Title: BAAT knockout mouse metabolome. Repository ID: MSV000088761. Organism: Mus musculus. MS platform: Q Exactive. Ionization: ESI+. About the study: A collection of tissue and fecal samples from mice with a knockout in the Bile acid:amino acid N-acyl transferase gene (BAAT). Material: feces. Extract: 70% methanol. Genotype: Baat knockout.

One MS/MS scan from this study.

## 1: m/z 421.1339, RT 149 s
364.357:3 289.091:6[C12H17O8+] 204.079:3 165.945:3 150.026:6 149.023:13[C8H5O3+] 127.039:100[C6H7O3+] 85.101:7[C6H13+] 81.023:2 72.089:3 71.085:13[C5H11+] 57.070:10[C4H9+]

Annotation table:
1 (421.1339): C17H25O12+; most likely C17H24O12 as [M+H]+. No structure assigned.
Possible structures for C17H24O12 [M+H]+ (probability): 10% Cc1occc(=O)c1OC1OC(COC2OCC(O)(CO)C2O)C(O)C(O)C1O | 5% Cc1oc(=O)ccc1OC1OC(COC2OCC(O)(CO)C2O)C(O)C(O)C1O | 85% none of these
